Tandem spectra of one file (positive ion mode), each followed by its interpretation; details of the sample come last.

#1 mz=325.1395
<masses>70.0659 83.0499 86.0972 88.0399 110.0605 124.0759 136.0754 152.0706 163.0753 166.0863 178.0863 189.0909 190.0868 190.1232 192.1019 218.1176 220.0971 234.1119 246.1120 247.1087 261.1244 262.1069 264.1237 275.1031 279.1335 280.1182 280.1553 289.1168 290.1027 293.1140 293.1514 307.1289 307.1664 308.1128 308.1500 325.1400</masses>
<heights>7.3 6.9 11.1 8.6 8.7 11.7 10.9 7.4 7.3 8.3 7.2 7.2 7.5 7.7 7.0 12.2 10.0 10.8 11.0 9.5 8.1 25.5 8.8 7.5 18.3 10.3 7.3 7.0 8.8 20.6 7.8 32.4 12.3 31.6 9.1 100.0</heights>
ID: The ion is C15H21N2O6+. Eluted at 3.6 min.
Assigned peaks: 70.0659 = C4H8N+ | 83.0499 = C5H7O+ | 86.0972 = C5H12N+ | 88.0399 = C3H6NO2+ | 110.0605 = C6H8NO+ | 124.0759 = C7H10NO+ | 136.0754 = C8H10NO+ (loss of C7H11NO5) | 152.0706 = C8H10NO2+ (loss of C7H11NO4) | 163.0753 = C10H11O2+ (loss of C5H10N2O4) | 166.0863 = C9H12NO2+ (loss of C6H9NO4) | 178.0863 = C10H12NO2+ (loss of C5H9NO4) | 189.0909 = C12H13O2+ (loss of C3H8N2O4) | 190.0868 = C11H12NO2+ (loss of C4H9NO4) | 190.1232 = C12H16NO+ (loss of C3H5NO5) | 192.1019 = C11H14NO2+ (loss of C4H7NO4) | 218.1176 = C13H16NO2+ (loss of C2H5NO4) | 220.0971 = C12H14NO3+ (loss of C3H7NO3) | 247.1087 = C13H15N2O3+ (loss of C2H6O3) | 261.1244 = C14H17N2O3+ (loss of CH2O2 + H2O) | 264.1237 = C14H18NO4+ (loss of CH3NO2) | 275.1031 = C14H15N2O4+ (loss of CH6O2) | 280.1182 = C14H18NO5+ (loss of CH3NO) | 290.1027 = C15H16NO5+ (loss of H2O + NH3) | 293.1140 = C14H17N2O5+ (loss of CH4O) | 307.1289 = C15H19N2O5+ (loss of H2O) | 308.1128 = C15H18NO6+ (loss of NH3) | 325.1400 = C15H21N2O6+ precursor

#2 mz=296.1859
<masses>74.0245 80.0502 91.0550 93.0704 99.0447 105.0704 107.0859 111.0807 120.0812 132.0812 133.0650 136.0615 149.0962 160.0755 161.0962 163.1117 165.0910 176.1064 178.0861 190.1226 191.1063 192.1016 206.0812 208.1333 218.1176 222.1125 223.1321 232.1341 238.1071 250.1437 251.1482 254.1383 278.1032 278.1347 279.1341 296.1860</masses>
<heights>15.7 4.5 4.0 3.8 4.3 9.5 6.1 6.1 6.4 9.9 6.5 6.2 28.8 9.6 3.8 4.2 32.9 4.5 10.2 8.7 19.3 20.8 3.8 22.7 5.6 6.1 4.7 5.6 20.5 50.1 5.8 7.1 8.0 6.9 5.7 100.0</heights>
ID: The ion is C16H26NO4+. Eluted at 3.6 min.
Assigned peaks: 74.0245 = C2H4NO2+ | 80.0502 = C5H6N+ | 91.0550 = C7H7+ | 93.0704 = C7H9+ | 99.0447 = C5H7O2+ (loss of C11H19NO2) | 105.0704 = C8H9+ (loss of C8H17NO4) | 107.0859 = C8H11+ (loss of C8H15NO4) | 111.0807 = C7H11O+ (loss of C9H15NO3) | 120.0812 = C8H10N+ (loss of C8H16O4) | 132.0812 = C9H10N+ (loss of C7H16O4) | 133.0650 = C9H9O+ (loss of C7H17NO3) | 136.0615 = C4H10NO4+ (loss of C12H16) | 149.0962 = C10H13O+ (loss of C6H13NO3) | 160.0755 = C10H10NO+ (loss of C6H16O3) | 161.0962 = C11H13O+ (loss of C5H13NO3) | 163.1117 = C11H15O+ (loss of C5H11NO3) | 165.0910 = C10H13O2+ (loss of C6H13NO2) | 178.0861 = C10H12NO2+ (loss of C6H14O2) | 190.1226 = C12H16NO+ (loss of C4H10O3) | 191.1063 = C12H15O2+ (loss of C4H11NO2) | 192.1016 = C11H14NO2+ (loss of C5H12O2) | 208.1333 = C12H18NO2+ (loss of C4H8O2) | 218.1176 = C13H16NO2+ (loss of C3H10O2) | 222.1125 = C12H16NO3+ (loss of C4H10O) | 232.1341 = C14H18NO2+ (loss of C2H8O2) | 250.1437 = C14H20NO3+ (loss of C2H6O) | 296.1860 = C16H26NO4+ precursor

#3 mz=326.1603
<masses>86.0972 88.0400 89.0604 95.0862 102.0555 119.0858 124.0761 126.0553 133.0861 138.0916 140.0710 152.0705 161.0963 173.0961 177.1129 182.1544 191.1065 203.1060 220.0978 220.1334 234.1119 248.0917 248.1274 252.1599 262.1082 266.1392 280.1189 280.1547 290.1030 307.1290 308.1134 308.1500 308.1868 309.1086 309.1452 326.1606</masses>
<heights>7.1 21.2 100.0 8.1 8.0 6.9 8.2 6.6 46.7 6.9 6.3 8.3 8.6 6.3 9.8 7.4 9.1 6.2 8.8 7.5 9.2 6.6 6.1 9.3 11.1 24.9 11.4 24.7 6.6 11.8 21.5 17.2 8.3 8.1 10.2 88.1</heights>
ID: Ion C16H24NO6+, likely [M+H]+ of C16H23NO6; structure open. Eluted at 3.6 min.
Assigned peaks: 86.0972 = C5H12N+ | 88.0400 = C3H6NO2+ | 89.0604 = C4H9O2+ | 95.0862 = C7H11+ | 102.0555 = C4H8NO2+ | 119.0858 = C9H11+ | 124.0761 = C7H10NO+ | 126.0553 = C6H8NO2+ | 138.0916 = C8H12NO+ (loss of C8H12O5) | 140.0710 = C7H10NO2+ (loss of C9H14O4) | 152.0705 = C8H10NO2+ (loss of C8H14O4) | 161.0963 = C11H13O+ (loss of C5H11NO5) | 173.0961 = C12H13O+ (loss of C4H11NO5) | 177.1129 = C8H17O4+ (loss of C8H7NO2) | 182.1544 = C11H20NO+ (loss of C5H4O5) | 191.1065 = C12H15O2+ (loss of C4H9NO4) | 220.0978 = C12H14NO3+ (loss of C4H10O3) | 220.1334 = C13H18NO2+ (loss of C3H6O4) | 248.0917 = C13H14NO4+ (loss of C3H10O2) | 252.1599 = C14H22NO3+ (loss of C2H2O3) | 262.1082 = C14H16NO4+ (loss of C2H8O2) | 266.1392 = C14H20NO4+ (loss of C2H4O2) | 280.1189 = C14H18NO5+ (loss of C2H6O) | 280.1547 = C15H22NO4+ (loss of CH2O2) | 308.1500 = C16H22NO5+ (loss of H2O) | 326.1606 = C16H24NO6+ precursor

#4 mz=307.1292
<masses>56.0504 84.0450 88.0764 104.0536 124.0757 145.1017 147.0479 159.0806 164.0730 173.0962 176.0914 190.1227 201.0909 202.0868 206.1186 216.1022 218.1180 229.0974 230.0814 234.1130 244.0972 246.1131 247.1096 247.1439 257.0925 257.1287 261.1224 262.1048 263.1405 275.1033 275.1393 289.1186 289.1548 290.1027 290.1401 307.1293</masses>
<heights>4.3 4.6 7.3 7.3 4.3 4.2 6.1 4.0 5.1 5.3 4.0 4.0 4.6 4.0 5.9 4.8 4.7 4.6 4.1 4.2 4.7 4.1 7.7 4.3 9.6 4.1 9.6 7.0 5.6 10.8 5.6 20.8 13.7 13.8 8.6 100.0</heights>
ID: The ion is C15H19N2O5+. Eluted at 3.7 min.
Assigned peaks: 56.0504 = C3H6N+ | 84.0450 = C4H6NO+ | 88.0764 = C4H10NO+ | 124.0757 = C7H10NO+ (loss of C8H9NO4) | 145.1017 = C11H13+ (loss of C4H6N2O5) | 159.0806 = C11H11O+ (loss of C4H8N2O4) | 173.0962 = C12H13O+ (loss of C3H6N2O4) | 176.0914 = C7H14NO4+ (loss of C8H5NO) | 190.1227 = C12H16NO+ (loss of C3H3NO4) | 201.0909 = C13H13O2+ (loss of C2H6N2O3) | 202.0868 = C12H12NO2+ (loss of C3H7NO3) | 206.1186 = C12H16NO2+ (loss of C3H3NO3) | 216.1022 = C13H14NO2+ (loss of C2H5NO3) | 218.1180 = C13H16NO2+ (loss of C2H3NO3) | 229.0974 = C13H13N2O2+ (loss of C2H6O3) | 230.0814 = C13H12NO3+ (loss of C2H7NO2) | 234.1130 = C13H16NO3+ (loss of C2H3NO2) | 244.0972 = C14H14NO3+ (loss of CH5NO2) | 246.1131 = C14H16NO3+ (loss of CH3NO2) | 257.0925 = C14H13N2O3+ (loss of CH6O2) | 263.1405 = C14H19N2O3+ (loss of CO2) | 275.1033 = C14H15N2O4+ (loss of CH4O) | 289.1186 = C15H17N2O4+ (loss of H2O) | 290.1027 = C15H16NO5+ (loss of NH3) | 307.1293 = C15H19N2O5+ precursor

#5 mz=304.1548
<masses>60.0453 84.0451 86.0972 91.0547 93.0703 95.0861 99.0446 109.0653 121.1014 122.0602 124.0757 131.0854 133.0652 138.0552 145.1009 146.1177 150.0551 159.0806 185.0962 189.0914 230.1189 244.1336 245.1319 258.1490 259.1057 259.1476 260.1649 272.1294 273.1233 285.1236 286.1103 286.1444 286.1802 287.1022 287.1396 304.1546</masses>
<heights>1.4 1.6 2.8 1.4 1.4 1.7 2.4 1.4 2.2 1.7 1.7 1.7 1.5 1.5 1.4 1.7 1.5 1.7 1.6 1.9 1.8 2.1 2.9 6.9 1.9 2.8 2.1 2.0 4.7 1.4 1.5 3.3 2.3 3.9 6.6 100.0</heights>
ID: The ion is C17H22NO4+. Eluted at 3.7 min.
Assigned peaks: 60.0453 = C2H6NO+ | 84.0451 = C4H6NO+ | 86.0972 = C5H12N+ | 91.0547 = C7H7+ | 93.0703 = C7H9+ | 95.0861 = C7H11+ | 99.0446 = C5H7O2+ | 109.0653 = C7H9O+ (loss of C10H13NO3) | 122.0602 = C7H8NO+ (loss of C10H14O3) | 124.0757 = C7H10NO+ (loss of C10H12O3) | 131.0854 = C10H11+ (loss of C7H11NO4) | 133.0652 = C9H9O+ (loss of C8H13NO3) | 138.0552 = C7H8NO2+ (loss of C10H14O2) | 145.1009 = C11H13+ (loss of C6H9NO4) | 146.1177 = C7H16NO2+ (loss of C10H6O2) | 150.0551 = C8H8NO2+ (loss of C9H14O2) | 159.0806 = C11H11O+ (loss of C6H11NO3) | 185.0962 = C13H13O+ (loss of C4H9NO3) | 189.0914 = C12H13O2+ (loss of C5H9NO2) | 230.1189 = C14H16NO2+ (loss of C3H6O2) | 244.1336 = C15H18NO2+ (loss of C2H4O2) | 258.1490 = C16H20NO2+ (loss of CH2O2) | 260.1649 = C16H22NO2+ (loss of CO2) | 272.1294 = C16H18NO3+ (loss of CH4O) | 286.1444 = C17H20NO3+ (loss of H2O) | 304.1546 = C17H22NO4+ precursor

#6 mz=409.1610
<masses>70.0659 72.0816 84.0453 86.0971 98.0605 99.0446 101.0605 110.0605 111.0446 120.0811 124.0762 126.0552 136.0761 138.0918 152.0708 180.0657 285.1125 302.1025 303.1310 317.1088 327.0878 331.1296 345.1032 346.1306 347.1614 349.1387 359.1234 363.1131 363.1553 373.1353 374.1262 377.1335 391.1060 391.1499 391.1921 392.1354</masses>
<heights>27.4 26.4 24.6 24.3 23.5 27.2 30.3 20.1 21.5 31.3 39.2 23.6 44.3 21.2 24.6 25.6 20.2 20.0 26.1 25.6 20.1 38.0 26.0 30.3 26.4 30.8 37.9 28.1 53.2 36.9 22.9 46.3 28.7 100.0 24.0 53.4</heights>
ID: Ion formula probably C19H25N2O8+. Eluted at 3.7 min.
Assigned peaks: 70.0659 = C4H8N+ | 72.0816 = C4H10N+ | 84.0453 = C4H6NO+ | 86.0971 = C5H12N+ | 98.0605 = C5H8NO+ | 99.0446 = C5H7O2+ | 101.0605 = C5H9O2+ | 110.0605 = C6H8NO+ | 111.0446 = C6H7O2+ | 120.0811 = C8H10N+ | 124.0762 = C7H10NO+ | 126.0552 = C6H8NO2+ | 136.0761 = C8H10NO+ | 138.0918 = C8H12NO+ | 152.0708 = C8H10NO2+ | 180.0657 = C9H10NO3+ | 285.1125 = C17H17O4+ (loss of C2H8N2O4) | 302.1025 = C16H16NO5+ (loss of C3H9NO3) | 327.0878 = C18H15O6+ (loss of CH10N2O2) | 331.1296 = C17H19N2O5+ (loss of C2H6O3) | 346.1306 = C18H20NO6+ (loss of CH5NO2) | 347.1614 = C18H23N2O5+ (loss of CH2O3) | 363.1553 = C18H23N2O6+ (loss of CH2O2) | 391.1499 = C19H23N2O7+ (loss of H2O) | 392.1354 = C19H22NO8+ (loss of NH3)

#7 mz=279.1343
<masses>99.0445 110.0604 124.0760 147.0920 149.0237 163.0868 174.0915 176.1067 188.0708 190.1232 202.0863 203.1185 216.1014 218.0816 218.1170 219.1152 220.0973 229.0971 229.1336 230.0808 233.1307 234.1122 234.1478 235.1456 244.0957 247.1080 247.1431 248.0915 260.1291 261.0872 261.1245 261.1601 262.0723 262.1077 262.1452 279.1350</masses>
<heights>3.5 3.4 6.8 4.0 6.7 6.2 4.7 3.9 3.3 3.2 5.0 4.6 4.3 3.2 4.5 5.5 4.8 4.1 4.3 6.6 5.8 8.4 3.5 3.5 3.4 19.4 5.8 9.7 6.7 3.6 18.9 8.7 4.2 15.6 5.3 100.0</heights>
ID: The ion is C14H19N2O4+. Eluted at 3.8 min.
Assigned peaks: 99.0445 = C5H7O2+ (loss of C9H12N2O2) | 110.0604 = C6H8NO+ (loss of C8H11NO3) | 124.0760 = C7H10NO+ (loss of C7H9NO3) | 147.0920 = C9H11N2+ (loss of C5H8O4) | 149.0237 = C8H5O3+ (loss of C6H14N2O) | 163.0868 = C9H11N2O+ (loss of C5H8O3) | 174.0915 = C11H12NO+ (loss of C3H7NO3) | 176.1067 = C11H14NO+ (loss of C3H5NO3) | 188.0708 = C11H10NO2+ (loss of C3H9NO2) | 190.1232 = C12H16NO+ (loss of C2H3NO3) | 202.0863 = C12H12NO2+ (loss of C2H7NO2) | 203.1185 = C12H15N2O+ (loss of C2H4O3) | 218.0816 = C12H12NO3+ (loss of C2H7NO) | 220.0973 = C12H14NO3+ (loss of C2H5NO) | 229.0971 = C13H13N2O2+ (loss of CH6O2) | 235.1456 = C13H19N2O2+ (loss of CO2) | 247.1080 = C13H15N2O3+ (loss of CH4O) | 261.1245 = C14H17N2O3+ (loss of H2O) | 262.1077 = C14H16NO4+ (loss of NH3) | 279.1350 = C14H19N2O4+ precursor

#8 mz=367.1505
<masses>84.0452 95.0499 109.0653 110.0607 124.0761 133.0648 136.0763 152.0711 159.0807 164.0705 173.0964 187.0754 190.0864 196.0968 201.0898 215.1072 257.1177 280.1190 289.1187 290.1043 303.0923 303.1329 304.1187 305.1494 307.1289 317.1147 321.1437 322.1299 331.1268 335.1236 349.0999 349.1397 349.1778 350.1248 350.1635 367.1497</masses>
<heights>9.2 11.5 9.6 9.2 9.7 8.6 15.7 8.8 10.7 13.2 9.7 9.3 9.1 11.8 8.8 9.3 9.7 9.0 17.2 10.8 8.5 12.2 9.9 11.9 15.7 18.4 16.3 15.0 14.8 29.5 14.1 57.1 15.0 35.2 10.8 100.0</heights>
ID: The ion is C17H23N2O7+. Eluted at 3.8 min.
Assigned peaks: 84.0452 = C4H6NO+ | 95.0499 = C6H7O+ | 109.0653 = C7H9O+ | 110.0607 = C6H8NO+ | 124.0761 = C7H10NO+ | 133.0648 = C9H9O+ | 136.0763 = C8H10NO+ | 152.0711 = C8H10NO2+ | 159.0807 = C11H11O+ | 164.0705 = C9H10NO2+ | 173.0964 = C12H13O+ (loss of C5H10N2O6) | 187.0754 = C12H11O2+ (loss of C5H12N2O5) | 190.0864 = C11H12NO2+ (loss of C6H11NO5) | 196.0968 = C10H14NO3+ (loss of C7H9NO4) | 215.1072 = C14H15O2+ (loss of C3H8N2O5) | 257.1177 = C16H17O3+ (loss of CH6N2O4) | 280.1190 = C14H18NO5+ (loss of C3H5NO2) | 289.1187 = C15H17N2O4+ (loss of C2H6O3) | 290.1043 = C15H16NO5+ (loss of C2H7NO2) | 303.1329 = C13H21NO7+• | 304.1187 = C16H18NO5+ (loss of CH5NO2) | 307.1289 = C15H19N2O5+ (loss of C2H4O2) | 317.1147 = C16H17N2O5+ (loss of CH6O2) | 322.1299 = C16H20NO6+ (loss of CH3NO) | 335.1236 = C16H19N2O6+ (loss of CH4O) | 349.1397 = C17H21N2O6+ (loss of H2O) | 350.1248 = C17H20NO7+ (loss of NH3) | 367.1497 = C17H23N2O7+ precursor

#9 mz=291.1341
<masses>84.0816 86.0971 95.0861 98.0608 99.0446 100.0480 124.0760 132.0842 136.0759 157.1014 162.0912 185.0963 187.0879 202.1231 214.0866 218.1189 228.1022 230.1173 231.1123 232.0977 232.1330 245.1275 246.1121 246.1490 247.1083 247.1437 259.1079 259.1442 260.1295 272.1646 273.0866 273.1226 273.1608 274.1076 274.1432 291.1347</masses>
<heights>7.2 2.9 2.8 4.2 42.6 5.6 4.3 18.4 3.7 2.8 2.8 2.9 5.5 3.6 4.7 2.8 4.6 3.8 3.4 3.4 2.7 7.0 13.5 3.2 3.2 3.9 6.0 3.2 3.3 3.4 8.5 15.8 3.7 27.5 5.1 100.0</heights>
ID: The ion is C15H19N2O4+. Eluted at 3.8 min.
Assigned peaks: 84.0816 = C5H10N+ | 86.0971 = C5H12N+ | 95.0861 = C7H11+ (loss of C8H8N2O4) | 98.0608 = C5H8NO+ (loss of C10H11NO3) | 99.0446 = C5H7O2+ (loss of C10H12N2O2) | 124.0760 = C7H10NO+ (loss of C8H9NO3) | 136.0759 = C8H10NO+ (loss of C7H9NO3) | 157.1014 = C12H13+ (loss of C3H6N2O4) | 162.0912 = C10H12NO+ (loss of C5H7NO3) | 185.0963 = C13H13O+ (loss of C2H6N2O3) | 187.0879 = C11H11N2O+ (loss of C4H8O3) | 202.1231 = C13H16NO+ (loss of C2H3NO3) | 214.0866 = C13H12NO2+ (loss of C2H7NO2) | 218.1189 = C13H16NO2+ (loss of C2H3NO2) | 228.1022 = C14H14NO2+ (loss of CH5NO2) | 230.1173 = C14H16NO2+ (loss of CH3NO2) | 232.0977 = C13H14NO3+ (loss of C2H5NO) | 232.1330 = C14H18NO2+ (loss of CHNO2) | 247.1083 = C13H15N2O3+ (loss of C2H4O) | 259.1079 = C14H15N2O3+ (loss of CH4O) | 274.1076 = C15H16NO4+ (loss of NH3) | 291.1347 = C15H19N2O4+ precursor

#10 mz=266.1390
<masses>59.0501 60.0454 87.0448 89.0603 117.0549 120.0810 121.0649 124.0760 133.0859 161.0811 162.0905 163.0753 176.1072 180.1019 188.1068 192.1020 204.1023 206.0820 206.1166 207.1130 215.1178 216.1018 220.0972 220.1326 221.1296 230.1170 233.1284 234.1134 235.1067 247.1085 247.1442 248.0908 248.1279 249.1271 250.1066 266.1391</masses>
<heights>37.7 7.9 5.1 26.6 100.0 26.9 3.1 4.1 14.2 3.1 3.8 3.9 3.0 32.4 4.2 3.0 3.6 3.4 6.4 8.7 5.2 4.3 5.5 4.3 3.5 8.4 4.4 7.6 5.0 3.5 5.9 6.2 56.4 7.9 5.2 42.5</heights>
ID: The ion is C14H20NO4+. Eluted at 3.8 min.
Assigned peaks: 59.0501 = C3H7O+ | 60.0454 = C2H6NO+ | 87.0448 = C4H7O2+ (loss of C10H13NO2) | 117.0549 = C5H9O3+ (loss of C9H11NO) | 120.0810 = C8H10N+ (loss of C6H10O4) | 124.0760 = C7H10NO+ (loss of C7H10O3) | 180.1019 = C10H14NO2+ (loss of C4H6O2) | 188.1068 = C12H14NO+ (loss of C2H6O3) | 216.1018 = C13H14NO2+ (loss of CH6O2) | 220.0972 = C12H14NO3+ (loss of C2H6O) | 234.1134 = C13H16NO3+ (loss of CH4O) | 266.1391 = C14H20NO4+ precursor

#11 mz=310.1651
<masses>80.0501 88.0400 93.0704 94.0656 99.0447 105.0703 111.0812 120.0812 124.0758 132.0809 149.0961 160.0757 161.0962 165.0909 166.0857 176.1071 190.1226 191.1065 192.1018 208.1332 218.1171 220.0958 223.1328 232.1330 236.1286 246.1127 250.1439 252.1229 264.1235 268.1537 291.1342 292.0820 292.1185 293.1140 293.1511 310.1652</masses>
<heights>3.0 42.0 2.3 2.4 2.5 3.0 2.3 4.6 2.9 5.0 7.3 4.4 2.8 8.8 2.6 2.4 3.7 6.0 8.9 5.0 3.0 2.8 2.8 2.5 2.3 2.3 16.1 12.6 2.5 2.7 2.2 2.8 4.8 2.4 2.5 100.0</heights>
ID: The ion is C16H24NO5+. Eluted at 3.9 min.
Assigned peaks: 80.0501 = C5H6N+ | 88.0400 = C3H6NO2+ | 93.0704 = C7H9+ | 94.0656 = C6H8N+ | 99.0447 = C5H7O2+ | 105.0703 = C8H9+ | 111.0812 = C7H11O+ (loss of C9H13NO4) | 120.0812 = C8H10N+ (loss of C8H14O5) | 124.0758 = C7H10NO+ (loss of C9H14O4) | 132.0809 = C9H10N+ (loss of C7H14O5) | 149.0961 = C10H13O+ (loss of C6H11NO4) | 160.0757 = C10H10NO+ (loss of C6H14O4) | 161.0962 = C11H13O+ (loss of C5H11NO4) | 165.0909 = C10H13O2+ (loss of C6H11NO3) | 176.1071 = C11H14NO+ (loss of C5H10O4) | 190.1226 = C12H16NO+ (loss of C4H8O4) | 191.1065 = C12H15O2+ (loss of C4H9NO3) | 192.1018 = C11H14NO2+ (loss of C5H10O3) | 208.1332 = C12H18NO2+ (loss of C4H6O3) | 223.1328 = C13H19O3+ (loss of C3H5NO2) | 232.1330 = C14H18NO2+ (loss of C2H6O3) | 236.1286 = C13H18NO3+ (loss of C3H6O2) | 246.1127 = C14H16NO3+ (loss of C2H8O2) | 250.1439 = C14H20NO3+ (loss of C2H4O2) | 252.1229 = C13H18NO4+ (loss of C3H6O) | 264.1235 = C14H18NO4+ (loss of C2H6O) | 310.1652 = C16H24NO5+ precursor

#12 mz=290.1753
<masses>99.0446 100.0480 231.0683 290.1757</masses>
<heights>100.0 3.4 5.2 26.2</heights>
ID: The ion is C17H24NO3+. Eluted at 3.9 min.
Assigned peaks: 99.0446 = C5H7O2+ (loss of C12H17NO) | 290.1757 = C17H24NO3+ precursor

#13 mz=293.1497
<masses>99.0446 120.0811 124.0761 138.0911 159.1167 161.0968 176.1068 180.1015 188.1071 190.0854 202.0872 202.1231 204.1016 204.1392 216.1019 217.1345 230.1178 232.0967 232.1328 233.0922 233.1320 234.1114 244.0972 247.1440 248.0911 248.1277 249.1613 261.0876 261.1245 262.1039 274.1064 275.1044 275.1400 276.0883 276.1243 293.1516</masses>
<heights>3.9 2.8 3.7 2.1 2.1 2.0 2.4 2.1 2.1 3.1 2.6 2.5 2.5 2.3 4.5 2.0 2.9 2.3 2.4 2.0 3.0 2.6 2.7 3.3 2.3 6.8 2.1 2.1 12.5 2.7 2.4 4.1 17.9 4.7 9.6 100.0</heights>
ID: The ion is C15H21N2O4+. Eluted at 3.9 min.
Assigned peaks: 99.0446 = C5H7O2+ (loss of C10H14N2O2) | 120.0811 = C8H10N+ (loss of C7H11NO4) | 124.0761 = C7H10NO+ (loss of C8H11NO3) | 138.0911 = C8H12NO+ (loss of C7H9NO3) | 159.1167 = C12H15+ (loss of C3H6N2O4) | 161.0968 = C11H13O+ (loss of C4H8N2O3) | 176.1068 = C11H14NO+ (loss of C4H7NO3) | 188.1071 = C12H14NO+ (loss of C3H7NO3) | 202.0872 = C12H12NO2+ (loss of C3H9NO2) | 202.1231 = C13H16NO+ (loss of C2H5NO3) | 204.1392 = C13H18NO+ (loss of C2H3NO3) | 216.1019 = C13H14NO2+ (loss of C2H7NO2) | 217.1345 = C13H17N2O+ (loss of C2H4O3) | 230.1178 = C14H16NO2+ (loss of CH5NO2) | 232.0967 = C13H14NO3+ (loss of C2H7NO) | 233.0922 = C12H13N2O3+ (loss of C3H8O) | 244.0972 = C14H14NO3+ (loss of CH7NO) | 247.1440 = C14H19N2O2+ (loss of CH2O2) | 249.1613 = C14H21N2O2+ (loss of CO2) | 261.1245 = C14H17N2O3+ (loss of CH4O) | 275.1400 = C15H19N2O3+ (loss of H2O) | 276.1243 = C15H18NO4+ (loss of NH3) | 293.1516 = C15H21N2O4+ precursor

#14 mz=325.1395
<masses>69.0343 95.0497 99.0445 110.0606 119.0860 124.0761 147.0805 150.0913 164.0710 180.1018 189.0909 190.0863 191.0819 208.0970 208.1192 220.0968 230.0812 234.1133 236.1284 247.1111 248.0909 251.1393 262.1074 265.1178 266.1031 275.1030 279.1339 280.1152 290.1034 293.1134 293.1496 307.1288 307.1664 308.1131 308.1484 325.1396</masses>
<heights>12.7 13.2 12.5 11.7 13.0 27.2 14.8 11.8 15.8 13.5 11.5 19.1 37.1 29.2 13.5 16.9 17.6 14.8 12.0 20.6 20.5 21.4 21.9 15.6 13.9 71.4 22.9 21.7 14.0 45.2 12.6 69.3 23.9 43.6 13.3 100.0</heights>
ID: The ion is C15H21N2O6+. Eluted at 4.0 min.
Assigned peaks: 69.0343 = C4H5O+ | 95.0497 = C6H7O+ | 99.0445 = C5H7O2+ | 110.0606 = C6H8NO+ | 119.0860 = C9H11+ | 124.0761 = C7H10NO+ | 147.0805 = C10H11O+ (loss of C5H10N2O5) | 150.0913 = C9H12NO+ (loss of C6H9NO5) | 164.0710 = C9H10NO2+ (loss of C6H11NO4) | 180.1018 = C10H14NO2+ (loss of C5H7NO4) | 189.0909 = C12H13O2+ (loss of C3H8N2O4) | 190.0863 = C11H12NO2+ (loss of C4H9NO4) | 191.0819 = C10H11N2O2+ (loss of C5H10O4) | 208.0970 = C11H14NO3+ (loss of C4H7NO3) | 220.0968 = C12H14NO3+ (loss of C3H7NO3) | 230.0812 = C13H12NO3+ (loss of C2H9NO3) | 234.1133 = C13H16NO3+ (loss of C2H5NO3) | 236.1284 = C13H18NO3+ (loss of C2H3NO3) | 251.1393 = C13H19N2O3+ (loss of C2H2O3) | 262.1074 = C14H16NO4+ (loss of CH5NO2) | 266.1031 = C13H16NO5+ (loss of C2H5NO) | 275.1030 = C14H15N2O4+ (loss of CH6O2) | 279.1339 = C14H19N2O4+ (loss of CH2O2) | 290.1034 = C15H16NO5+ (loss of H2O + NH3) | 293.1134 = C14H17N2O5+ (loss of CH4O) | 307.1288 = C15H19N2O5+ (loss of H2O) | 308.1131 = C15H18NO6+ (loss of NH3) | 325.1396 = C15H21N2O6+ precursor

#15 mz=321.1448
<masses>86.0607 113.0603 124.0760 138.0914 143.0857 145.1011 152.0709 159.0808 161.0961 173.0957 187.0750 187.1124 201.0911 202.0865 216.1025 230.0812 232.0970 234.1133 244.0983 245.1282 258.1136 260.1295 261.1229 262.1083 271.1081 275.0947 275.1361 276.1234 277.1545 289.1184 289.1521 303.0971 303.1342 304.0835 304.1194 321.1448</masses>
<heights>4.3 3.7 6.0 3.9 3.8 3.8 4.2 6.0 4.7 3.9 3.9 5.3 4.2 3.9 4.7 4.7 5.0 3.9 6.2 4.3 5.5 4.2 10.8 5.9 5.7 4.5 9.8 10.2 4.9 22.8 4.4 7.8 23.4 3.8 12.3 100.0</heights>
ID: The ion is C16H21N2O5+. Eluted at 4.0 min.
Assigned peaks: 86.0607 = C4H8NO+ | 113.0603 = C6H9O2+ | 124.0760 = C7H10NO+ (loss of C9H11NO4) | 138.0914 = C8H12NO+ (loss of C8H9NO4) | 143.0857 = C11H11+ (loss of C5H10N2O5) | 145.1011 = C11H13+ (loss of C5H8N2O5) | 152.0709 = C8H10NO2+ (loss of C8H11NO3) | 159.0808 = C11H11O+ (loss of C5H10N2O4) | 161.0961 = C11H13O+ (loss of C5H8N2O4) | 173.0957 = C12H13O+ (loss of C4H8N2O4) | 187.0750 = C12H11O2+ (loss of C4H10N2O3) | 187.1124 = C13H15O+ (loss of C3H6N2O4) | 201.0911 = C13H13O2+ (loss of C3H8N2O3) | 202.0865 = C12H12NO2+ (loss of C4H9NO3) | 216.1025 = C13H14NO2+ (loss of C3H7NO3) | 230.0812 = C13H12NO3+ (loss of C3H9NO2) | 232.0970 = C13H14NO3+ (loss of C3H7NO2) | 234.1133 = C13H16NO3+ (loss of C3H5NO2) | 244.0983 = C14H14NO3+ (loss of C2H7NO2) | 258.1136 = C15H16NO3+ (loss of CH5NO2) | 260.1295 = C15H18NO3+ (loss of CH3NO2) | 262.1083 = C14H16NO4+ (loss of C2H5NO) | 271.1081 = C15H15N2O3+ (loss of CH6O2) | 276.1234 = C15H18NO4+ (loss of CH3NO) | 289.1184 = C15H17N2O4+ (loss of CH4O) | 303.1342 = C16H19N2O4+ (loss of H2O) | 304.1194 = C16H18NO5+ (loss of NH3) | 321.1448 = C16H21N2O5+ precursor

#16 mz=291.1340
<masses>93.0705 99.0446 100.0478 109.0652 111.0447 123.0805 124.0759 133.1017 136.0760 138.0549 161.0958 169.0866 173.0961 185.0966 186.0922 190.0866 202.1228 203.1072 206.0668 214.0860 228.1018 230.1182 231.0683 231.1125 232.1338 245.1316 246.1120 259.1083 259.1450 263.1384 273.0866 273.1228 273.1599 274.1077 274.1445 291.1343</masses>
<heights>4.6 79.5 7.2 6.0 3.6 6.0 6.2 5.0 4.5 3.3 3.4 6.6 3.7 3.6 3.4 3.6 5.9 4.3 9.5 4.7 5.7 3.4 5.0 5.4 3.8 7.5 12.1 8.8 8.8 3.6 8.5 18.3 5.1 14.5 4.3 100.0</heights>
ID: The ion is C15H19N2O4+. Eluted at 4.0 min.
Assigned peaks: 93.0705 = C7H9+ (loss of C8H10N2O4) | 99.0446 = C5H7O2+ (loss of C10H12N2O2) | 109.0652 = C7H9O+ (loss of C8H10N2O3) | 111.0447 = C6H7O2+ (loss of C9H12N2O2) | 124.0759 = C7H10NO+ (loss of C8H9NO3) | 136.0760 = C8H10NO+ (loss of C7H9NO3) | 138.0549 = C7H8NO2+ (loss of C8H11NO2) | 161.0958 = C11H13O+ (loss of C4H6N2O3) | 169.0866 = C9H13O3+ (loss of C6H6N2O) | 173.0961 = C12H13O+ (loss of C3H6N2O3) | 185.0966 = C13H13O+ (loss of C2H6N2O3) | 186.0922 = C12H12NO+ (loss of C3H7NO3) | 190.0866 = C11H12NO2+ (loss of C4H7NO2) | 202.1228 = C13H16NO+ (loss of C2H3NO3) | 203.1072 = C13H15O2+ (loss of C2H4N2O2) | 214.0860 = C13H12NO2+ (loss of C2H7NO2) | 228.1018 = C14H14NO2+ (loss of CH5NO2) | 230.1182 = C14H16NO2+ (loss of CH3NO2) | 232.1338 = C14H18NO2+ (loss of CHNO2) | 259.1083 = C14H15N2O3+ (loss of CH4O) | 274.1077 = C15H16NO4+ (loss of NH3) | 291.1343 = C15H19N2O4+ precursor

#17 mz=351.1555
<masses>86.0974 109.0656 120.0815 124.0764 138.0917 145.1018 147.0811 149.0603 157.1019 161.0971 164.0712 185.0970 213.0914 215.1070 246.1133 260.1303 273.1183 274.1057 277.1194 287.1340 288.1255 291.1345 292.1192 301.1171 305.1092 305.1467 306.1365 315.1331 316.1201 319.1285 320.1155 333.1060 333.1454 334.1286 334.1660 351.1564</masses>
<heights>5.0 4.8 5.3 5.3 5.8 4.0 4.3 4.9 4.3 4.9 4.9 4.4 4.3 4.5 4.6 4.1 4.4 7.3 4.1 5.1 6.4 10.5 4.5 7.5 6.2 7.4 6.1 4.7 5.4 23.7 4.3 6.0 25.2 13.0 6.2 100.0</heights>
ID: The ion is C17H23N2O6+. Eluted at 4.0 min.
Assigned peaks: 86.0974 = C5H12N+ | 109.0656 = C7H9O+ | 120.0815 = C8H10N+ | 124.0764 = C7H10NO+ | 138.0917 = C8H12NO+ | 145.1018 = C11H13+ | 147.0811 = C10H11O+ | 149.0603 = C9H9O2+ | 157.1019 = C12H13+ (loss of C5H10N2O6) | 161.0971 = C11H13O+ (loss of C6H10N2O5) | 164.0712 = C9H10NO2+ (loss of C8H13NO4) | 185.0970 = C13H13O+ (loss of C4H10N2O5) | 213.0914 = C14H13O2+ (loss of C3H10N2O4) | 215.1070 = C14H15O2+ (loss of C3H8N2O4) | 246.1133 = C14H16NO3+ (loss of C3H7NO3) | 277.1194 = C14H17N2O4+ (loss of C3H6O2) | 291.1345 = C15H19N2O4+ (loss of C2H4O2) | 292.1192 = C15H18NO5+ (loss of C2H5NO) | 316.1201 = C17H18NO5+ (loss of H2O + NH3) | 333.1454 = C17H21N2O5+ (loss of H2O) | 334.1286 = C17H20NO6+ (loss of NH3) | 351.1564 = C17H23N2O6+ precursor

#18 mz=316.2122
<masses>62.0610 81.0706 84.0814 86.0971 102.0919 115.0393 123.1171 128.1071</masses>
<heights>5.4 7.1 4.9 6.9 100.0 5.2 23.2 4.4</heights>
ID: Ion C16H30NO5+, likely [M+H]+ of C16H29NO5; structure open. Eluted at 4.1 min.
Assigned peaks: 62.0610 = C2H8NO+ | 81.0706 = C6H9+ | 84.0814 = C5H10N+ | 86.0971 = C5H12N+ | 102.0919 = C5H12NO+ | 115.0393 = C5H7O3+ | 123.1171 = C9H15+ (loss of C7H15NO5) | 128.1071 = C7H14NO+ (loss of C9H16O4)
Structure candidates for C16H29NO5 [M+H]+, most likely first: COC(=O)CCC(=O)OCCN1C(C)(C)CC(O)CC1(C)C, p=0.10 | CC1(C)CC(OC(=O)CCCC(=O)O)CC(C)(C)N1CCO (in silico), p=0.03 | COC(=O)CCC(=O)OC1CC(C)(C)N(CCO)C(C)(C)C1 (in silico), p=0.03 | not listed, p=0.84

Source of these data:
Source given for the study: environmental samples
Method: laboratory 12
Material: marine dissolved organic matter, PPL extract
Extract: PPL solid-phase extraction
Data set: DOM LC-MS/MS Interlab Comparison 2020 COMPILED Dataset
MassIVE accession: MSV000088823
